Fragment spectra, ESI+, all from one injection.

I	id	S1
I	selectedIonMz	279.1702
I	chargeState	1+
'58.0655': 0.05 C3H8N+
'64.9776': 0.05
'72.0810': 0.37 C4H10N+
'80.9480': 0.17
'86.0965': 0.30 C5H12N+
'90.9767': 0.06
'91.8891': 0.08
'97.0647': 0.07 C6H9O+
'113.1073': 0.07 C6H13N2+
'114.0915': 0.86 C6H12NO+
'115.0753': 0.15 C6H11O2+
'115.0950': 0.05
'121.0649': 0.14 C8H9O+
'125.0602': 0.05 C7H9O2+
'131.1181': 1.00 C6H15N2O+
'132.1217': 0.05
'134.0724': 0.05
'135.1776': 0.05
'149.0234': 0.24 C8H5O3+
'149.0598': 0.10 C9H9O2+
'166.0691': 0.05
'177.0541': 0.05 C10H9O3+
'219.0558': 0.06
'220.1331': 0.21 C13H18NO2+ (loss of C2H5NO)
'221.1378': 0.04
'237.1595': 0.07 C13H21N2O2+ (loss of C2H2O)
'262.1451': 0.04
'279.1700': 0.49 precursor
Interpretation: Likely formula C15H22N2O3 ([M+H]+, ion C15H23N2O3+). Likely class: Phenols. Confidence 0.95. Elutes at 2.5 min.
Candidates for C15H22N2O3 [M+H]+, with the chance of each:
  CC(=O)NCCCCNC(=O)CCc1ccccc1O (in silico) (13%)
  CC(=O)NCCCCNC(=O)CCc1ccc(O)cc1 (in silico) (3%)
  none of these (84%)

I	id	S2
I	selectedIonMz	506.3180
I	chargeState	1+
'57.0339': 0.07 C3H5O+
'87.0441': 0.13 C4H7O2+
'89.0597': 1.00 C4H9O2+
'90.0630': 0.04
'91.8891': 0.03
'101.0597': 0.06 C5H9O2+
'122.1019': 0.02
'133.0861': 0.60 C6H13O3+
'134.0894': 0.05
'145.0861': 0.07 C7H13O3+
'149.0834': 0.02
'177.1124': 0.06 C8H17O4+
'401.9258': 0.02
Interpretation: Likely formula C21H44O12 ([M+NH4]+, ion C21H48NO12+). Confidence 0.96. Elutes at 2.5 min.
Candidates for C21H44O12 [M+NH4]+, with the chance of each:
  OCCOCCOCCOCCOCCOCC(O)COCCOCCOCCOCCO (in silico) (6%)
  OCCOCCOCCOCCOCCOCCOCC(O)COCCOCCOCCO (in silico) (6%)
  none of these (88%)

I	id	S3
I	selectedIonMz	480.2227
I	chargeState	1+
'79.0098': 0.04
'93.0335': 0.15 C6H5O+
'95.0268': 0.04
'95.9044': 0.05
'106.0413': 0.10
'121.0651': 0.12 C8H9O+
'125.0600': 0.07 C7H9O2+
'135.8429': 0.04
'136.8391': 0.06
'149.0596': 0.42 C9H9O2+
'153.0911': 0.12 C9H13O2+
'177.0546': 0.25 C10H9O3+
'181.0862': 0.21 C10H13O3+
'209.0810': 1.00 C11H13O4+
'210.0843': 0.14
'211.0962': 0.09 C11H15O4+
'241.1468': 0.05
'302.7139': 0.06
Interpretation: Likely formula C24H30O9 ([M+NH4]+, ion C24H34NO9+). Confidence 0.95. Elutes at 2.7 min.

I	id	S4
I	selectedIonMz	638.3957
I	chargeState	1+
'50.0768': 0.04
'57.0339': 0.05 C3H5O+
'61.9138': 0.05
'61.9158': 0.04
'87.0441': 0.14 C4H7O2+
'89.0597': 1.00 C4H9O2+
'89.8770': 0.06
'101.0597': 0.09 C5H9O2+
'108.0086': 0.05
'117.9365': 0.05
'133.0861': 0.78 C6H13O3+
'145.0859': 0.12 C7H13O3+
'177.1121': 0.12 C8H17O4+
'233.7897': 0.05
'483.4185': 0.06
'628.5286': 0.06
Interpretation: Likely formula C27H56O15 ([M+NH4]+, ion C27H60NO15+). Likely class: Glycerolipids. Confidence 0.93. Elutes at 2.7 min.
Candidates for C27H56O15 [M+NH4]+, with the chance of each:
  OCCOCCOCCOCCOCCOCCOCCOCCOCCOCCOCCOCOCCOCCO (11%)
  OCCOCCOCCOCCOCCOCCOCC(O)COCCOCCOCCOCCOCCOCCO (in silico) (10%)
  none of these (79%)

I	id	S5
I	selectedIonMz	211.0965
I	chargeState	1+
'55.0547': 0.04
'80.9481': 0.03
'88.0757': 0.03
'97.0648': 0.06 C6H9O+
'105.0337': 0.03
'107.0856': 0.03
'109.0649': 0.03
'111.0806': 0.03
'119.0856': 0.03
'121.0651': 0.03
'123.0442': 0.50 C7H7O2+ (loss of C4H8O2)
'123.0805': 0.03
'124.0475': 0.04
'124.0520': 0.03
'133.1015': 0.04
'137.0602': 0.06 C8H9O2+ (loss of C3H6O2)
'147.0807': 0.04
'147.1170': 0.04
'149.0598': 0.91 C9H9O2+ (loss of C2H6O2)
'150.0633': 0.09
'151.1117': 0.10
'165.0911': 0.54 C10H13O2+ (loss of CH2O2)
'166.0944': 0.06
'175.0756': 0.09 C11H11O2+ (loss of 2 H2O)
'193.0863': 1.00 C11H13O3+ (loss of H2O)
'194.0896': 0.14
'195.1382': 0.04
'211.0954': 0.05 precursor
Interpretation: Likely formula C11H14O4 ([M+H]+, ion C11H15O4+). Confidence 0.98. Elutes at 2.7 min.
Candidates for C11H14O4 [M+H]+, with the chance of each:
  O=C(O)CCCCc1cc(O)cc(O)c1 (42%)
  5-34DiHydroxyPhenylValeric acid, O=C(O)CCCCc1ccc(O)c(O)c1 (8%)
  none of these (50%)

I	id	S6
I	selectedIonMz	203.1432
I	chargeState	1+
'81.0700': 0.08 C6H9+
'84.9601': 0.06
'85.9349': 0.06
'90.9766': 0.19
'95.0855': 0.07 C7H11+
'99.0806': 0.07 C6H11O+
'107.0855': 0.08 C8H11+ (loss of C6H8O)
'109.0649': 0.46 C7H9O+ (loss of C7H10)
'109.1013': 0.11 C8H13+ (loss of C6H6O)
'111.0440': 0.07
'113.9637': 0.06
'119.0857': 0.81 C9H11+ (loss of C5H8O)
'120.0889': 0.12
'123.0808': 0.12 C8H11O+ (loss of C6H8)
'127.0755': 0.15
'128.9509': 0.06
'139.1118': 0.07 C9H15O+ (loss of C5H4)
'141.0911': 0.08
'143.9915': 0.06
'143.9967': 0.06
'151.8692': 0.06
'159.1169': 1.00 C12H15+ (loss of C2H4O)
'160.1202': 0.15
'167.1066': 0.08
'169.0861': 0.30
'169.1226': 0.08
'176.9727': 0.06
'203.1432': 0.16 precursor
Interpretation: Ion formula C14H19O+; adduct and structure open. Confidence 0.98. Elutes at 2.8 min.

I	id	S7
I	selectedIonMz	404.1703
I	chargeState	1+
'54.0021': 0.05
'56.0141': 0.06
'70.0593': 0.05
'70.0655': 0.06 C4H8N+
'71.0643': 0.05
'72.9544': 0.06
'86.0967': 0.06 C5H12N+
'104.0918': 0.06
'149.0597': 1.00 C9H9O2+
'150.0630': 0.12
'163.0397': 0.07 C9H7O3+
'174.9947': 0.08
'177.0549': 0.23 C10H9O3+
'201.8431': 0.06
'205.0497': 0.28 C11H9O4+
'238.1073': 0.22 C12H16NO4+
'250.1070': 0.18 C13H16NO4+
'341.1012': 0.09 C19H17O6+ (loss of C2H9NO)
'366.1682': 0.07
'386.1599': 0.28 C21H24NO6+ (loss of H2O)
'398.4870': 0.07
Interpretation: Ion formula C21H26NO7+; adduct and structure open. Confidence 0.99. Elutes at 2.9 min.

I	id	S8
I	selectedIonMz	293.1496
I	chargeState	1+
'72.0811': 0.04 C4H10N+
'80.9480': 0.09
'83.0604': 0.09 C4H7N2+
'84.0445': 0.32 C4H6NO+
'90.9766': 0.80
'91.0542': 0.13 C7H7+
'117.0229': 0.05
'120.0809': 0.13 C8H10N+
'136.0760': 0.14 C8H10NO+
'145.0650': 0.18 C10H9O+
'157.0971': 0.14 C7H13N2O2+
'158.0812': 1.00 C7H12NO3+
'158.9640': 0.24
'159.0850': 0.07
'190.1843': 0.05
'202.0717': 0.05
'255.7939': 0.05
'280.9017': 0.06
'293.1485': 0.07 precursor
Interpretation: Likely formula C15H20N2O4 ([M+H]+, ion C15H21N2O4+). Likely class: Carboxylic acids and derivatives. Confidence 0.97. Elutes at 3.0 min.
Candidates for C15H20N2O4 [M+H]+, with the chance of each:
  CCOC(=O)C(CCC(N)=O)NC(=O)Cc1ccccc1 (in silico) (20%)
  none of these (80%)

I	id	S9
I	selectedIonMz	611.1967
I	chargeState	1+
'57.0339': 0.05 C3H5O+
'69.0338': 0.04 C4H5O+
'71.0493': 0.33 C4H7O+
'85.0284': 0.46 C4H5O2+
'86.0318': 0.03
'91.8883': 0.04
'111.0442': 0.03
'127.8532': 0.02
'129.0546': 0.13 C6H9O3+
'147.8356': 0.03
'151.0755': 0.02
'153.0182': 0.18 C7H5O4+
'154.0215': 0.03
'171.0288': 0.07 C7H7O5+
'177.0547': 0.19 C10H9O3+
'179.0340': 0.04
'195.0293': 0.09 C9H7O5+
'219.0286': 0.03
'245.0443': 0.03
'263.0548': 0.08 C13H11O6+
'265.9482': 0.02
'303.0860': 1.00 C16H15O6+
'304.0894': 0.14
'345.0972': 0.03
'345.7375': 0.03
'369.0976': 0.04
'488.5834': 0.02
'519.0723': 0.03
Interpretation: Neohesperidin, COc1ccc(C2CC(=O)c3c(O)cc(OC4OC(CO)C(O)C(O)C4OC4OC(C)C(O)C(O)C4O)cc3O2)cc1O or a close isomer (C28H34O15, [M+H]+). Likely class: Flavonoids. Confidence 0.96. Elutes at 3.0 min.
Candidates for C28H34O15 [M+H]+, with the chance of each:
  Hesperidin, COc1ccc(C2CC(=O)c3c(O)cc(OC4OC(COC5OC(C)C(O)C(O)C5O)C(O)C(O)C4O)cc3O2)cc1O (30%)
  Neohesperidin, COc1ccc(C2CC(=O)c3c(O)cc(OC4OC(CO)C(O)C(O)C4OC4OC(C)C(O)C(O)C4O)cc3O2)cc1O (15%)
  none of these (55%)

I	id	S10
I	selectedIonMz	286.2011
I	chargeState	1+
'60.0813': 0.10 C3H10N+
'77.0398': 0.03
'78.0834': 0.03
'85.0285': 1.00 C4H5O2+
'86.0318': 0.08
'97.1014': 0.06 C7H13+
'104.0692': 0.03
'121.0649': 0.13 C8H9O+
'125.0963': 0.04
'138.0915': 0.05 C8H12NO+
'150.9802': 0.03
'164.1598': 0.03
'184.1699': 0.37 C11H22NO+
'208.2666': 0.03
'220.0345': 0.13
'227.1278': 0.10 C12H19O4+ (loss of C3H9N)
'228.1319': 0.04
'242.0177': 0.04
'286.2009': 0.51 precursor
Interpretation: [M+H]+ of CAR 8:1, C15H27NO4 (rule-based lipid annotation). Double-bond position and branching are not determined. Elutes at 3.1 min.

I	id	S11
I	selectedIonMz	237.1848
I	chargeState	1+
'67.0545': 0.09 C5H7+
'69.0701': 0.08 C5H9+
'81.0700': 0.32 C6H9+
'83.0856': 0.05 C6H11+
'86.0964': 0.10
'90.9766': 0.11
'95.0855': 1.00 C7H11+
'96.0888': 0.06
'97.1011': 0.13 C7H13+
'107.0855': 0.12 C8H11+
'109.1012': 0.50 C8H13+
'110.1046': 0.07
'111.1168': 0.06 C8H15+
'121.1012': 0.33 C9H13+
'123.0806': 0.11 C8H11O+
'123.1168': 0.21 C9H15+
'126.1279': 0.06
'135.1170': 0.07 C10H15+
'137.1327': 0.09 C10H17+
'139.1119': 0.07 C9H15O+ (loss of C6H10O)
'157.1223': 0.06 C9H17O2+ (loss of C6H8)
'159.1169': 0.05 C12H15+ (loss of C3H10O2)
'163.1117': 0.05 C11H15O+ (loss of C4H10O)
'165.0886': 0.05
'177.1638': 0.08 C13H21+ (loss of C2H4O2)
'181.1225': 0.07 C11H17O2+ (loss of C4H8)
'213.9232': 0.05
'237.1848': 0.39 precursor
Interpretation: Ion formula C15H25O2+; adduct and structure open. Confidence 1.00. Elutes at 3.1 min.

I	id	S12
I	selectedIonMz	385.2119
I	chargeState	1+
'54.0648': 0.03
'72.0810': 0.54 C4H10N+
'91.8883': 0.10
'103.1419': 0.03
'121.0649': 0.13 C8H9O+
'123.0420': 0.04
'149.0598': 0.24 C9H9O2+
'219.1486': 0.04 C13H19N2O+
'220.1331': 1.00 C13H18NO2+
'221.1364': 0.15
'231.0191': 0.04
'237.1596': 0.72 C13H21N2O2+
'238.1633': 0.09
'340.2196': 0.04
'385.2125': 0.20 precursor
Interpretation: Ion formula C22H29N2O4+; adduct and structure open. Confidence 1.00. Elutes at 3.2 min.

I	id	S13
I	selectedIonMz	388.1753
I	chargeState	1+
'52.8947': 0.05
'60.0893': 0.05
'61.9078': 0.04
'69.9182': 0.06
'89.0597': 0.13
'90.9766': 0.07
'112.8698': 0.06
'133.0650': 1.00 C9H9O+
'133.0858': 0.06
'134.0683': 0.13
'137.0600': 0.06 C8H9O2+
'177.0547': 0.26 C10H9O3+
'193.0502': 0.09 C10H9O4+
'204.0654': 0.07 C11H10NO3+
'205.0495': 0.35 C11H9O4+
'238.1077': 0.27 C12H16NO4+
'250.1069': 0.32 C13H16NO4+
'297.1118': 0.08 C18H17O4+ (loss of C3H9NO2)
'305.2744': 0.07
'325.1064': 0.09 C19H17O5+ (loss of C2H9NO)
'353.0815': 0.06
'370.1652': 0.21 C21H24NO5+ (loss of H2O)
'371.1672': 0.08
'388.1753': 0.10 precursor
Interpretation: Best ion formula, uncertain: C21H26NO6+. Confidence 0.79. Elutes at 3.3 min.

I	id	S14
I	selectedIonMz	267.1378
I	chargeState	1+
'55.9810': 0.02
'58.9046': 0.02
'59.0496': 0.03
'69.0354': 0.02
'77.0555': 0.02
'80.9478': 0.03
'95.0491': 0.03
'105.0699': 0.03
'107.0492': 1.00 C7H7O+
'107.9368': 0.03
'108.0526': 0.07
'119.0492': 0.05 C8H7O+
'120.0603': 0.04
'121.0650': 0.11 C8H9O+
'123.0808': 0.09 C8H11O+
'133.0650': 0.29 C9H9O+
'135.0806': 0.04
'140.0620': 0.03
'143.1081': 0.03
'145.0653': 0.04 C10H9O+
'147.0807': 0.25 C10H11O+
'159.0804': 0.14 C11H11O+
'164.0707': 0.03
'173.0963': 0.08 C12H13O+ (loss of C6H6O)
'226.2872': 0.03
'232.8712': 0.03
'244.0475': 0.05
'267.1379': 0.20 precursor
Interpretation: Ion formula C18H19O2+; adduct and structure open. Confidence 1.00. Elutes at 3.4 min.

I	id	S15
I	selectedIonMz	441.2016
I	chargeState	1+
'89.1075': 0.02
'90.9766': 0.03
'91.8892': 0.02
'145.0285': 0.17 C9H5O2+
'158.9642': 0.02
'177.0547': 1.00 C10H9O3+ feruloyl acylium
'178.0580': 0.12
'195.0400': 0.03
'239.0645': 0.02
'248.1278': 0.04
'249.1297': 0.02
'261.0474': 0.03
'265.1545': 0.25 C14H21N2O3+ (piece *NCCCCNC(=O)C=Cc1ccc(O)c(OC)c1)
'266.1588': 0.04
'291.1347': 0.03
'329.0341': 0.03
Interpretation: Best structure, with high confidence: Diferuloyl putrescine, COc1cc(C=CC(=O)NCCCCNC(=O)C=Cc2ccc(O)c(OC)c2)ccc1O (C24H28N2O6, [M+H]+). Likely class: Cinnamic acids and derivatives. Confidence 0.93. Elutes at 3.4 min.
Candidates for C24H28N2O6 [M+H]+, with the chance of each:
  Diferuloyl putrescine, COc1cc(C=CC(=O)NCCCCNC(=O)C=Cc2ccc(O)c(OC)c2)ccc1O (93%)
  none of these (7%)

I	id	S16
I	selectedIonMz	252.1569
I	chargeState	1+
'60.0053': 0.03
'74.0850': 0.04
'80.9480': 0.06
'90.9765': 0.06
'95.0855': 0.04 C7H11+
'99.0806': 0.06 C6H11O+
'103.0396': 0.05 C4H7O3+
'104.0796': 0.04
'105.0696': 0.07 C8H9+
'107.0856': 0.05 C8H11+
'114.1451': 0.05
'121.1012': 0.05 C9H13+
'123.0417': 0.07 C5H8NaO2+
'123.0806': 0.10 C8H11O+
'132.8211': 0.04
'136.1118': 0.05 C9H14N+
'165.0888': 0.05 C8H14NaO2+ (loss of C4H9NO)
'184.8893': 0.05
'252.1567': 1.00 precursor
Interpretation: Likely formula C12H23NO3 ([M+Na]+, ion C12H23NNaO3+). Likely class: Fatty Acyls. This ion alone may not settle the call. Confidence 0.92. Elutes at 3.5 min.

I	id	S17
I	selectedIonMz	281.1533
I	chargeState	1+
'82.9450': 0.11
'90.9767': 0.07
'100.0933': 0.04
'101.0599': 0.04 C5H9O2+
'107.0491': 0.14 C7H7O+
'111.0804': 0.05 C7H11O+
'123.0802': 0.05 C8H11O+
'133.0650': 1.00 C9H9O+
'134.0683': 0.06
'135.0809': 0.04 C9H11O+
'147.0806': 0.37 C10H11O+
'148.0840': 0.07
'161.0961': 0.11 C11H13O+
'173.0963': 0.10 C12H13O+
'187.1120': 0.10 C13H15O+ (loss of C6H6O)
'234.9612': 0.07
'247.0974': 0.04
'270.1492': 0.04
'281.1542': 0.12 precursor
Interpretation: Ion formula C19H21O2+; adduct and structure open. Confidence 1.00. Elutes at 3.6 min.

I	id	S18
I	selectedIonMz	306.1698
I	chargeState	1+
'62.0788': 0.05
'69.0703': 0.10 C5H9+
'72.8987': 0.05
'75.0844': 0.05
'84.0810': 0.20 C5H10N+
'86.0964': 0.71 C5H12N+
'90.9767': 0.19
'97.0649': 0.10 C6H9O+
'106.8806': 0.05
'112.0757': 0.24 C6H10NO+
'113.0600': 0.06 C6H9O2+
'123.0805': 0.06 C8H11O+
'126.1280': 0.13 C8H16N+
'128.1074': 0.06 C7H14NO+
'153.0549': 0.07 C8H9O3+
'154.1231': 0.07 C9H16NO+
'161.0597': 0.16 C10H9O2+
'179.0706': 0.21 C10H11O3+
'268.1198': 0.06
'286.9398': 0.05
'306.1698': 1.00 precursor
Interpretation: Ion formula C17H24NO4+; adduct and structure open. Confidence 0.99. Elutes at 3.6 min.

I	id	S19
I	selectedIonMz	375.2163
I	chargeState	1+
'93.0699': 0.06 C7H9+
'105.0699': 0.06 C8H9+
'121.0648': 0.13 C8H9O+
'131.0857': 0.07 C10H11+
'133.1014': 0.07 C10H13+
'145.1012': 0.09 C11H13+
'147.0806': 0.35 C10H11O+
'148.0838': 0.06
'159.0804': 0.06 C11H11O+
'161.0595': 0.24 C10H9O2+
'171.0803': 0.12 C12H11O+
'173.0962': 0.12 C12H13O+
'223.1112': 0.08
'225.1273': 0.11 C16H17O+
'241.1221': 0.06 C16H17O2+
'253.1228': 0.08
'255.1376': 0.07 C17H19O2+
'255.1741': 0.12 C18H23O+
'265.1585': 0.32 C19H21O+
'266.1619': 0.08
'283.1690': 0.36 C19H23O2+ (loss of C3H8O3)
'284.1725': 0.06
'293.1533': 0.44 C20H21O2+ (loss of C2H10O3)
'294.1563': 0.10
'311.1639': 1.00 C20H23O3+ (loss of C2H8O2)
'312.1671': 0.25
'329.1744': 0.15 C20H25O4+ (loss of C2H6O)
'375.2160': 0.23 precursor
Interpretation: Likely formula C22H30O5 ([M+H]+, ion C22H31O5+). Confidence 0.97. Elutes at 3.7 min.

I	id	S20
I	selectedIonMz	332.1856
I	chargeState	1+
'97.0647': 0.06 C6H9O+
'99.0441': 0.02
'101.0598': 0.03
'107.0491': 0.11 C7H7O+
'113.0599': 0.04
'121.0649': 0.41 C8H9O+
'122.0682': 0.02
'128.9536': 0.10
'133.0650': 0.98 C9H9O+
'134.0684': 0.07
'147.0806': 1.00 C10H11O+
'148.0839': 0.13
'149.0598': 0.57 C9H9O2+
'150.0632': 0.07
'151.0755': 0.04 C9H11O2+
'159.0804': 0.10 C11H11O+
'165.0912': 0.03
'177.0911': 0.04
'279.1375': 0.14 C19H19O2+ (loss of 2 H2O + NH3)
'280.1420': 0.02
'297.1486': 0.12 C19H21O3+ (loss of H2O + NH3)
'298.1526': 0.02
Interpretation: Likely formula C19H22O4 ([M+NH4]+, ion C19H26NO4+). Likely class: Diarylheptanoids. Confidence 0.99. Elutes at 3.7 min.

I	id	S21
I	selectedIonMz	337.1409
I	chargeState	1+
'77.9045': 0.05
'80.9480': 0.10
'85.0284': 0.09 C4H5O2+
'95.0855': 0.05 C7H11+
'123.0418': 0.11 C5H8NaO2+
'126.0525': 0.08
'137.0574': 0.06 C6H10NaO2+
'173.0577': 0.07 C9H10NaO2+
'209.0789': 0.18 C9H14NaO4+
'293.9152': 0.06
'337.1408': 1.00 precursor
Interpretation: Likely formula C19H22O4 ([M+Na]+, ion C19H22NaO4+). Likely class: Diarylheptanoids. This ion alone may not settle the call. Confidence 0.93. Elutes at 3.7 min.

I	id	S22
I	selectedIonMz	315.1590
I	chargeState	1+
'64.9777': 0.08
'83.0857': 0.06 C6H11+
'85.0284': 0.19 C4H5O2+
'90.9766': 0.09
'91.8886': 0.05
'100.0393': 0.08
'103.8672': 0.05
'105.0699': 0.06 C8H9+
'107.0491': 0.16 C7H7O+
'107.0853': 0.05 C8H11+
'121.0648': 0.83 C8H9O+
'122.0682': 0.10
'123.0807': 0.05 C8H11O+
'123.1168': 0.06 C9H15+
'133.0650': 1.00 C9H9O+
'134.0683': 0.18
'147.0806': 0.99 C10H11O+
'148.0838': 0.11
'149.0597': 0.76 C9H9O2+
'151.0754': 0.05 C9H11O2+
'159.0803': 0.12 C11H11O+
'177.0910': 0.04 C11H13O2+
'212.2010': 0.83
'213.2044': 0.08
'227.1186': 0.05
'269.1278': 0.08
'279.1389': 0.05 C19H19O2+ (loss of 2 H2O)
'289.1554': 0.05
Interpretation: Likely formula C19H22O4 ([M+H]+, ion C19H23O4+). Likely class: Diarylheptanoids. Confidence 0.93. Elutes at 3.7 min.

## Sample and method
Species: Homo sapiens
Instrument: Q Exactive
Study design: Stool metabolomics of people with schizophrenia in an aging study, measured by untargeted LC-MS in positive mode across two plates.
Clinical group: schizophrenia
Method: positive mode, Q Exactive
Material: stool
Data set: Schizophrenia and aging study
Accession: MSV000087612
